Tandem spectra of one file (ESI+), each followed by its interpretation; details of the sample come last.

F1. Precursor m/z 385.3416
50-100%: [367.331 [C22H43N2O2+ loss of H2O]; 72.081 [C4H10N+]]
10-50%: [385.342 [C22H45N2O3+ precursor]; 350.304 [C22H40NO2+ loss of H2O + NH3]; 95.086 [C7H11+]; 93.070 [C7H9+]; 81.070 [C6H9+]; 69.070 [C5H9+]; 67.054 [C5H7+]; 55.054 [C4H7+]]
0-10%: [367.225; 135.117 [C10H15+]; 131.085; 121.101 [C9H13+]; 109.101 [C8H13+]; 107.086 [C8H11+]; 105.070 [C8H9+]; 98.060 [C5H8NO+]; 97.101; 83.086 [C6H11+]; 79.054 [C6H7+]; 73.065 [C4H9O+]]
ID: C22H45N2O3+; most likely C22H44N2O3 as [M+H]+. No structure assigned. Class: Fatty Acyls. (p = 0.98). Observed at 5.9 min.

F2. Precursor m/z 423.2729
50-100%: [405.263 [C24H37O5+ loss of H2O]]
10-50%: [423.273 [C24H39O6+ precursor]; 351.232 [C24H31O2+ loss of H8O4]; 341.247 [C23H33O2+ loss of CH6O4]; 159.117 [C12H15+]; 147.116 [C11H15+]; 145.101 [C11H13+]; 135.117 [C10H15+]; 133.101 [C10H13+]; 121.101 [C9H13+]; 119.086 [C9H11+]; 110.060; 107.085 [C8H11+]; 105.070 [C8H9+]; 95.085 [C7H11+]; 93.070 [C7H9+]; 81.070 [C6H9+]; 67.054 [C5H7+]]
0-10%: [387.252 [C24H35O4+ loss of 2 H2O]; 369.243 [C24H33O3+ loss of 3 H2O]; 131.085 [C10H11+]; 79.054 [C6H7+]]
ID: Best ion formula, uncertain: C24H39O6+. (p = 0.79). Observed at 5.9 min.

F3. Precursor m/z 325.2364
50-100%: [275.200 [C18H27O2+ loss of CH6O2]; 95.085 [C7H11+]; 81.070 [C6H9+]; 67.054 [C5H7+]]
10-50%: [307.229; 293.210 [C18H29O3+ loss of CH4O]; 159.117 [C12H15+ loss of C7H18O4]; 145.101 [C11H13+ loss of C8H20O4]; 133.101 [C10H13+ loss of C9H20O4]; 131.085 [C10H11+ loss of C9H22O4]; 125.096 [C8H13O+]; 121.101 [C9H13+]; 119.085 [C9H11+]; 111.080 [C7H11O+]; 109.101 [C8H13+]; 107.085 [C8H11+]; 105.070 [C8H9+]; 93.070 [C7H9+]; 83.085 [C6H11+]; 79.054 [C6H7+]; 69.070 [C5H9+]; 55.054 [C4H7+]]
ID: The ion is C19H33O4+. (p = 1.00). Observed at 6.0 min.

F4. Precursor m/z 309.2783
50-100%: [111.080 [C7H11O+ loss of C13H26O]; 95.085 [C7H11+]; 81.070 [C6H9+]; 69.070 [C5H9+]]
10-50%: [309.277 [C20H37O2+ precursor]; 291.266; 149.132 [C11H17+ loss of C9H20O2]; 123.117 [C9H15+ loss of C11H22O2]; 121.101 [C9H13+ loss of C11H24O2]; 119.085 [C9H11+ loss of C11H26O2]; 109.101 [C8H13+]; 107.085 [C8H11+]; 105.070 [C8H9+]; 93.070 [C7H9+]; 91.054 [C7H7+]; 85.065 [C5H9O+]; 83.085 [C6H11+]; 79.054 [C6H7+]; 67.054 [C5H7+]; 59.049 [C3H7O+]; 57.070 [C4H9+]; 55.054 [C4H7+]]
ID: The ion is C20H37O2+. (p = 1.00). Observed at 5.9 min.

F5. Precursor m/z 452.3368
50-100%: [137.060 [C8H9O2+]]
10-50%: [391.285 [C24H39O4+ loss of C2H7NO]; 373.273 [C24H37O3+ loss of C2H9NO2]; 177.091 [C11H13O2+]; 163.075 [C10H11O2+]; 95.086 [C7H11+]]
0-10%: [387.000; 127.858; 121.101 [C9H13+]; 109.065 [C7H9O+]; 93.070 [C7H9+]; 86.022; 81.070 [C6H9+]; 80.887; 79.054 [C6H7+]; 69.070 [C5H9+]; 67.054 [C5H7+]; 62.060 [C2H8NO+]; 55.054 [C4H7+]]
ID: The ion is C26H46NO5+. (p = 0.98). Observed at 6.1 min.

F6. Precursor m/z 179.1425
50-100%: [179.143 [C12H19O+ precursor]; 161.132 [C12H17+ loss of H2O]; 81.070 [C6H9+ loss of C6H10O]]
10-50%: [135.117 [C10H15+ loss of C2H4O]; 133.101 [C10H13+ loss of C2H6O]; 121.101 [C9H13+ loss of C3H6O]; 119.086 [C9H11+ loss of C3H8O]; 105.070 [C8H9+ loss of C4H10O]; 95.085 [C7H11+ loss of C5H8O]; 93.070 [C7H9+ loss of C5H10O]; 79.054 [C6H7+ loss of C6H12O]; 67.054 [C5H7+ loss of C7H12O]]
0-10%: [123.080 [C8H11O+ loss of C4H8]; 109.101 [C8H13+ loss of C4H6O]; 107.085 [C8H11+ loss of C4H8O]; 99.080 [C6H11O+ loss of C6H8]; 97.065 [C6H9O+ loss of C6H10]; 85.065 [C5H9O+ loss of C7H10]; 83.085 [C6H11+ loss of C6H8O]; 69.070 [C5H9+ loss of C7H10O]; 57.034 [C3H5O+ loss of C9H14]; 55.018 [C3H3O+ loss of C9H16]]
ID: Level 3: related to the [M+H-2H2O]+ ion of 12-Hydroxy lauric acid, O=C(O)CCCCCCCCCCCO, with -H2 (-2.0157 Da). Ion formula C12H19O+. The scaffold is a hypothesis. Observed at 6.3 min.

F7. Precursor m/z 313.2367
50-100%: [295.226 [C18H31O3+ loss of H2O]; 277.216 [C18H29O2+ loss of 2 H2O]]
10-50%: [169.122; 141.127 [C9H17O+ loss of C9H16O3]; 135.117 [C10H15+ loss of C8H18O4]; 121.101 [C9H13+ loss of C9H20O4]; 109.101 [C8H13+]; 107.085 [C8H11+]; 99.080 [C6H11O+]; 97.101 [C7H13+]; 95.085 [C7H11+]; 93.070 [C7H9+]; 83.085 [C6H11+]; 83.049 [C5H7O+]; 81.070 [C6H9+]; 79.054 [C6H7+]; 71.085 [C5H11+]; 71.049 [C4H7O+]; 69.070 [C5H9+]; 67.054 [C5H7+]; 55.054 [C4H7+]; 55.018]
ID: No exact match. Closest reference: 8-hydroxy-8-(3-octyloxiran-2-yl)octanoic acid, CCCCCCCCC1OC1C(O)CCCCCCC(=O)O ([M+H-H2O]+ 297.2424), shifted by +15.9949 (+O). Ion formula C18H33O4+. Suggests an extra oxygen (hydroxylated or oxidized form). The formula is firmer than the structure. Observed at 6.1 min.

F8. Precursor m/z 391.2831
50-100%: [373.273 [C24H37O3+ loss of H2O]; 355.262 [C24H35O2+ loss of 2 H2O]; 327.268 [C23H35O+ loss of CH2O2 + H2O]]
10-50%: [337.251 [C24H33O+ loss of 3 H2O]; 309.257 [C23H33+ loss of CH6O4]; 215.179 [C16H23+ loss of C8H16O4]; 199.148 [C15H19+ loss of C9H20O4]; 161.132 [C12H17+]; 159.117 [C12H15+]; 149.023 [C8H5O3+]; 147.117 [C11H15+]; 145.101 [C11H13+]; 133.101 [C10H13+]; 121.101 [C9H13+]; 119.085 [C9H11+]; 109.101 [C8H13+]; 107.085 [C8H11+]; 105.070 [C8H9+]; 95.085 [C7H11+]; 93.070 [C7H9+]; 81.070 [C6H9+]; 67.054 [C5H7+]]
ID: The ion is C24H39O4+. Class: Steroids and steroid derivatives. (p = 0.99). Observed at 6.2 min.
Chance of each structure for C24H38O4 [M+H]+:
- 12-Ketolithocholic acid, CC(CCC(=O)O)C1CCC2C3CCC4CC(O)CCC4(C)C3CC(=O)C12C 0.07
- CC(CC(O)C(=O)O)C1CCC2C3CCC4CCCCC4(C)C3CC(=O)C12C 0.07
- 3beta-Hydroxy-11-oxo-5beta-cholan-24-oic Acid, CC(CCC(=O)O)C1CCC2C3CCC4CC(O)CCC4(C)C3C(=O)CC12C 0.05
- CC(CCC(=O)O)C1CCC2C3CCC4CCCCC4(C)C3C(O)C(=O)C12C (in silico) 0.03
- something else 0.78

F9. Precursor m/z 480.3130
50-100%: [480.313 [C27H46NO4S+ precursor]; 75.026 [C3H7S+]]
10-50%: [462.305 [C27H44NO3S+ loss of H2O]; 444.292 [C27H42NO2S+ loss of 2 H2O]; 353.246 [C24H33O2+ loss of C3H13NO2S]; 335.235; 147.116 [C11H15+]; 145.101 [C11H13+]; 119.085 [C9H11+]; 107.085 [C8H11+]; 105.070 [C8H9+]; 95.085 [C7H11+]; 92.053 [C3H10NS+]; 81.070 [C6H9+]]
0-10%: [337.251 [C24H33O+ loss of C3H13NO3S]; 227.142 [C16H19O+]; 199.148 [C15H19+]; 197.132 [C15H17+]; 157.101 [C12H13+]; 133.101 [C10H13+]; 126.022; 93.070 [C7H9+]]
ID: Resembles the [M+H]+ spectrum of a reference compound (CSCCNC1CCC2(C)C(C1)CC(O)C1C2CC(O)C2(C)C(C(C)CCC(=O)O)CCC12, m/z 482.3299); the precursor differs by -H2. That gives C27H45NO4S ([M+H]+). Most simply two fewer hydrogens (one more ring or double bond), position undetermined. The formula is firmer than the structure. Observed at 5.9 min.

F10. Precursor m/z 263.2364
50-100%: [263.236 [C18H31O+ precursor]; 95.085 [C7H11+ loss of C11H20O]; 81.070 [C6H9+ loss of C12H22O]; 67.054 [C5H7+ loss of C13H24O]]
10-50%: [245.225 [C18H29+ loss of H2O]; 149.133 [C11H17+ loss of C7H14O]; 147.116 [C11H15+ loss of C7H16O]; 135.116 [C10H15+ loss of C8H16O]; 133.101 [C10H13+ loss of C8H18O]; 123.117 [C9H15+ loss of C9H16O]; 121.101 [C9H13+ loss of C9H18O]; 119.085 [C9H11+ loss of C9H20O]; 109.101 [C8H13+ loss of C10H18O]; 107.085 [C8H11+ loss of C10H20O]; 105.070 [C8H9+ loss of C10H22O]; 93.070 [C7H9+ loss of C11H22O]; 83.085 [C6H11+ loss of C12H20O]; 79.054 [C6H7+ loss of C12H24O]; 69.070 [C5H9+ loss of C13H22O]; 57.070 [C4H9+]; 55.054 [C4H7+]]
0-10%: [119.049]
ID: The ion is C18H31O+. Class: Fatty Acyls. (p = 1.00). Observed at 6.2 min.

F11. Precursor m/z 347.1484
50-100%: [243.101 [C15H15O3+ loss of C4H8O3]; 201.091 [C13H13O2+ loss of C6H10O4]]
10-50%: [215.106 [C14H15O2+ loss of C5H8O4]]
0-10%: [293.210; 275.200; 200.083; 185.060; 158.073; 155.086 [C12H11+ loss of C7H12O6]; 145.065; 131.085 [C10H11+]; 129.070; 117.070 [C9H9+]; 105.070; 95.085; 93.070 [C7H9+]; 86.060; 81.070 [C6H9+]; 79.054 [C6H7+]; 69.070; 67.054 [C5H7+]; 55.054]
ID: The ion is C19H23O6+. (p = 1.00). Observed at 5.8 min.

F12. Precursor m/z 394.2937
50-100%: [394.295 [C23H40NO4+ precursor]]
10-50%: [376.285 [C23H38NO3+ loss of H2O]; 348.288 [C22H38NO2+ loss of CH2O2]; 179.033 [C9H7O4+]; 140.070 [C7H10NO2+]; 114.066; 81.070 [C6H9+]; 69.070 [C5H9+]; 67.054 [C5H7+]]
0-10%: [376.122; 358.113; 196.060 [C9H10NO4+ loss of C14H30]; 178.049 [C9H8NO3+]; 151.039 [C8H7O3+]; 107.085 [C8H11+]; 95.085 [C7H11+]; 94.065 [C6H8N+]; 93.070 [C7H9+]; 80.049 [C5H6N+]; 79.054 [C6H7+]; 70.065 [C4H8N+]; 55.054 [C4H7+]]
ID: Best ion formula, uncertain: C23H40NO4+. (p = 0.72). Observed at 6.1 min.

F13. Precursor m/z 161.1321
50-100%: [161.132 [C12H17+ precursor]; 119.085 [C9H11+ loss of C3H6]]
10-50%: [133.101 [C10H13+ loss of C2H4]; 105.070 [C8H9+ loss of C4H8]; 95.085 [C7H11+ loss of C5H6]; 93.070 [C7H9+ loss of C5H8]; 81.070 [C6H9+ loss of C6H8]; 79.054 [C6H7+ loss of C6H10]]
0-10%: [99.043; 69.070 [C5H9+ loss of C7H8]; 67.054 [C5H7+ loss of C7H10]; 55.054 [C4H7+ loss of C8H10]]
ID: The ion is C12H17+. (p = 0.99). Observed at 6.3 min.

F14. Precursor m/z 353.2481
50-100%: [353.247 [C24H33O2+ precursor]]
10-50%: [335.237 [C24H31O+ loss of H2O]; 307.242 [C23H31+ loss of CH2O2]; 271.170 [C18H23O2+ loss of C6H10]; 243.137 [C16H19O2+ loss of C8H14]; 197.132 [C15H17+ loss of C9H16O2]; 157.102 [C12H13+ loss of C12H20O2]; 147.117 [C11H15+]; 145.101 [C11H13+]; 119.085 [C9H11+]; 109.101 [C8H13+]; 107.086 [C8H11+]; 105.070 [C8H9+]; 95.085 [C7H11+]; 93.070 [C7H9+]; 81.070 [C6H9+]; 67.054 [C5H7+]]
0-10%: [199.148 [C15H19+ loss of C9H14O2]; 159.117 [C12H15+ loss of C12H18O2]; 143.086 [C11H11+]; 79.054 [C6H7+]; 55.055 [C4H7+]]
ID: Best ion formula, uncertain: C24H33O2+. Possibly formed in the source. (p = 0.81). Observed at 5.8 min.

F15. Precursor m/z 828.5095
50-100%: [175.060 [C7H11O5+]; 85.028 [C4H5O2+]]
10-50%: [205.070 [C8H13O6+]; 187.060 [C8H11O5+]; 157.049 [C7H9O4+]; 127.039 [C6H7O3+]; 115.039 [C5H7O3+]; 109.028 [C6H5O2+]; 97.028 [C5H5O2+]; 69.033 [C4H5O+]]
0-10%: [776.830; 439.358 [C30H47O2+]; 337.112 [C13H21O10+]; 212.084; 200.943; 159.116 [C12H15+]; 145.050 [C6H9O4+]; 131.960; 126.906; 99.044 [C5H7O2+]; 63.888]
ID: C43H74NO14+; most likely C43H70O14 as [M+NH4]+. No structure assigned. (p = 0.92). Observed at 5.9 min.

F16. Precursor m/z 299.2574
50-100%: [97.101 [C7H13+]; 95.085 [C7H11+]; 83.085 [C6H11+]; 81.070 [C6H9+]; 69.070 [C5H9+]; 55.054 [C4H7+]]
10-50%: [281.247 [C18H33O2+ loss of H2O]; 263.236 [C18H31O+ loss of 2 H2O]; 245.226 [C18H29+ loss of 3 H2O]; 149.132 [C11H17+ loss of C7H18O3]; 135.117 [C10H15+ loss of C8H20O3]; 133.101 [C10H13+ loss of C8H22O3]; 123.117 [C9H15+ loss of C9H20O3]; 121.101 [C9H13+ loss of C9H22O3]; 119.085 [C9H11+ loss of C9H24O3]; 111.117 [C8H15+ loss of C10H20O3]; 109.101 [C8H13+ loss of C10H22O3]; 107.085 [C8H11+ loss of C10H24O3]; 93.070 [C7H9+]; 79.054 [C6H7+]; 67.054 [C5H7+]; 57.070 [C4H9+]]
ID: The ion is C18H35O3+. (p = 1.00). Observed at 6.2 min.

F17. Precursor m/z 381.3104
50-100%: [363.300 [C22H39N2O2+ loss of H2O]]
10-50%: [381.310 [C22H41N2O3+ precursor]; 346.273 [C22H36NO2+ loss of H2O + NH3]; 292.227 [C18H30NO2+ loss of C4H11NO]; 163.075 [C10H11O2+]; 151.075 [C9H11O2+]; 135.080 [C9H11O+]; 83.085 [C6H11+]; 72.081 [C4H10N+]; 69.070 [C5H9+]]
0-10%: [275.200; 175.111 [C12H15O+]; 149.096 [C10H13O+]; 131.085 [C10H11+]; 123.080 [C8H11O+]; 105.070 [C8H9+]; 95.085 [C7H11+]; 93.070 [C7H9+]; 81.070 [C6H9+]; 79.054 [C6H7+]; 57.070 [C4H9+]; 55.054 [C4H7+]]
ID: Best ion formula, uncertain: C22H41N2O3+. (p = 0.56). Observed at 5.9 min.

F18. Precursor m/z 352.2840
50-100%: [317.247 [C21H33O2+ loss of H2O + NH3]; 299.236 [C21H31O+ loss of 2 H2O + NH3]]
10-50%: [352.285 [C21H38NO3+ precursor]; 316.101; 281.226 [C21H29+ loss of H9NO3]; 173.132 [C13H17+ loss of C8H21NO3]; 161.132 [C12H17+ loss of C9H21NO3]; 159.117 [C12H15+ loss of C9H23NO3]; 151.112 [C10H15O+]; 147.117 [C11H15+]; 145.101 [C11H13+]; 133.101 [C10H13+]; 131.085 [C10H11+]; 121.101 [C9H13+]; 107.085 [C8H11+]; 105.070 [C8H9+]; 93.070 [C7H9+]; 85.065 [C5H9O+]; 81.070 [C6H9+]; 79.054 [C6H7+]]
0-10%: [135.117 [C10H15+]; 95.086 [C7H11+]]
ID: The ion is C21H38NO3+. Class: Steroids and steroid derivatives. (p = 1.00). Observed at 6.1 min.
Chance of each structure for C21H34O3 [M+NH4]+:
- CC(=O)C1CCC2C3CC(O)C4CC(O)CCC4(C)C3CCC12C 0.30
- 5alpha-pregnan-3alpha,11beta-diol-20-one, CC(=O)C1CCC2C3CCC4CC(O)CCC4(C)C3C(O)CC12C 0.24
- CC(=O)C1(O)CCC2C3CCC4CC(O)CCC4(C)C3CCC21C 0.09
- 3alpha,12alpha-Dihydroxy-5beta-pregnan-20-one, CC(=O)C1CCC2C3CCC4CC(O)CCC4(C)C3CC(O)C12C 0.07
- 3beta,14beta-dihydroxy-5beta-pregnane-20-one, CC(=O)C1CCC2(O)C3CCC4CC(O)CCC4(C)C3CCC12C 0.04
- something else 0.26

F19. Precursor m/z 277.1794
50-100%: [137.060 [C8H9O2+ loss of C9H16O]; 81.070 [C6H9+ loss of C11H16O3]]
10-50%: [277.181 [C17H25O3+ precursor]; 147.116 [C11H15+ loss of C6H10O3]; 135.117 [C10H15+ loss of C7H10O3]; 133.101 [C10H13+ loss of C7H12O3]; 121.101 [C9H13+ loss of C8H12O3]; 111.044 [C6H7O2+ loss of C11H18O]; 109.065 [C7H9O+ loss of C10H16O2]; 107.085 [C8H11+ loss of C9H14O3]; 105.070 [C8H9+ loss of C9H16O3]; 95.085 [C7H11+ loss of C10H14O3]; 93.070 [C7H9+ loss of C10H16O3]; 79.054 [C6H7+ loss of C11H18O3]; 69.070 [C5H9+]; 67.054 [C5H7+]; 55.054 [C4H7+]; 55.018 [C3H3O+]]
0-10%: [249.184 [C16H25O2+ loss of CO]; 131.085 [C10H11+ loss of C7H14O3]; 119.086 [C9H11+ loss of C8H14O3]; 109.101 [C8H13+ loss of C9H12O3]]
ID: The ion is C17H25O3+. (p = 1.00). Observed at 6.0 min.

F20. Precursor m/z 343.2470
50-100%: [293.211 [C18H29O3+ loss of CH6O2]; 81.070 [C6H9+]]
10-50%: [325.237 [C19H33O4+ loss of H2O]; 275.200 [C18H27O2+ loss of CH8O3]; 153.091 [C9H13O2+ loss of C10H22O3]; 147.117 [C11H15+ loss of C8H20O5]; 135.117 [C10H15+]; 133.101 [C10H13+]; 131.085 [C10H11+]; 121.101 [C9H13+]; 119.085 [C9H11+]; 109.101 [C8H13+]; 107.085 [C8H11+]; 105.070 [C8H9+]; 97.101; 95.085 [C7H11+]; 93.070 [C7H9+]; 83.085 [C6H11+]; 79.054 [C6H7+]; 69.070 [C5H9+]; 67.054 [C5H7+]; 55.054 [C4H7+]]
ID: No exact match. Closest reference: methyl (2E,6E,10R)-10,11-dihydroxy-3,7,11-trimethyldodeca-2,6-dienoate, COC(=O)C=C(C)CCC=C(C)CCC(O)C(C)(C)O ([M+H]+ 285.2060), shifted by +58.0419 (+C3H6O). So [M+H]+ of C19H34O5. The link is tentative. Observed at 6.0 min.

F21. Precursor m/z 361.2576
50-100%: [293.211 [C18H29O3+ loss of CH8O3]; 275.200 [C18H27O2+ loss of CH10O4]; 95.085 [C7H11+]; 81.070 [C6H9+]; 67.054 [C5H7+]]
10-50%: [325.237 [C19H33O4+ loss of 2 H2O]; 307.228 [C19H31O3+ loss of 3 H2O]; 147.116 [C11H15+]; 145.101 [C11H13+]; 133.101 [C10H13+]; 131.085 [C10H11+]; 121.101 [C9H13+]; 119.085 [C9H11+]; 109.101 [C8H13+]; 107.085 [C8H11+]; 105.070 [C8H9+]; 97.101 [C7H13+]; 93.070 [C7H9+]; 83.085 [C6H11+]; 79.054 [C6H7+]; 69.070 [C5H9+]; 55.054 [C4H7+]]
ID: C19H37O6+; most likely C19H36O6 as [M+H]+. No structure assigned. Class: Fatty Acyls. (p = 0.98). Observed at 6.0 min.

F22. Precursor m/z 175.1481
50-100%: [175.148 [C13H19+ precursor]]
10-50%: [147.116 [C11H15+ loss of C2H4]; 133.101 [C10H13+ loss of C3H6]; 119.085 [C9H11+ loss of C4H8]; 105.070 [C8H9+ loss of C5H10]; 93.070 [C7H9+ loss of C6H10]; 81.070 [C6H9+ loss of C7H10]]
0-10%: [152.955; 151.940; 131.085 [C10H11+ loss of C3H8]; 115.135; 107.085 [C8H11+ loss of C5H8]; 95.085 [C7H11+ loss of C6H8]; 79.054 [C6H7+ loss of C7H12]; 71.986; 67.054 [C5H7+ loss of C8H12]; 55.054 [C4H7+ loss of C9H12]; 54.980]
ID: The ion is C13H19+. Possibly formed in the source. (p = 1.00). Observed at 5.8 min.

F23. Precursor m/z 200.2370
50-100%: [200.237 [C13H30N+ precursor]]
10-50%: [71.085 [C5H11+ loss of C8H19N]; 57.070 [C4H9+ loss of C9H21N]]
0-10%: [159.157; 146.961; 112.951; 85.101 [C6H13+ loss of C7H17N]; 74.096; 55.935; 53.002]
ID: The ion is C13H30N+. Class: Organonitrogen compounds. (p = 1.00). Observed at 6.0 min.

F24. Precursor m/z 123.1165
50-100%: [81.070 [C6H9+ loss of C3H6]]
10-50%: [123.117 [C9H15+ precursor]; 67.054 [C5H7+ loss of C4H8]]
0-10%: [95.085 [C7H11+ loss of C2H4]; 79.054 [C6H7+ loss of C3H8]; 69.070; 57.070; 55.054 [C4H7+ loss of C5H8]]
ID: The ion is C9H15+. (p = 1.00). Observed at 6.3 min.

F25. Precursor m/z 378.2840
50-100%: [325.237 [C19H33O4+ loss of 2 H2O + NH3]; 293.211 [C18H29O3+ loss of CH11NO3]; 275.200 [C18H27O2+ loss of CH13NO4]; 81.070 [C6H9+]]
10-50%: [343.247 [C19H35O5+ loss of H2O + NH3]; 311.221 [C18H31O4+ loss of CH9NO2]; 307.225 [C19H31O3+ loss of H9NO3]; 257.190; 147.117 [C11H15+]; 133.101 [C10H13+]; 121.101 [C9H13+]; 119.086 [C9H11+]; 109.101 [C8H13+]; 107.085 [C8H11+]; 105.070 [C8H9+]; 95.085 [C7H11+]; 93.070 [C7H9+]; 83.085 [C6H11+]; 79.054 [C6H7+]; 69.070 [C5H9+]; 67.054 [C5H7+]; 55.054 [C4H7+]]
ID: C19H40NO6+; most likely C19H36O6 as [M+NH4]+. No structure assigned. Class: Fatty Acyls. (p = 0.96). Observed at 6.0 min.

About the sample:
Organism or sample type: Mus musculus
MS platform: Q Exactive
Study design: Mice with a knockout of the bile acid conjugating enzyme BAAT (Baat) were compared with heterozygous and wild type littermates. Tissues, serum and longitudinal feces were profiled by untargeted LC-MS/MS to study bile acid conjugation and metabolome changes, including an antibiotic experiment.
Extract: 70% methanol
Genotype: heterozygous Baat knockout
Material: feces
Title: BAAT knockout mouse metabolome
Repository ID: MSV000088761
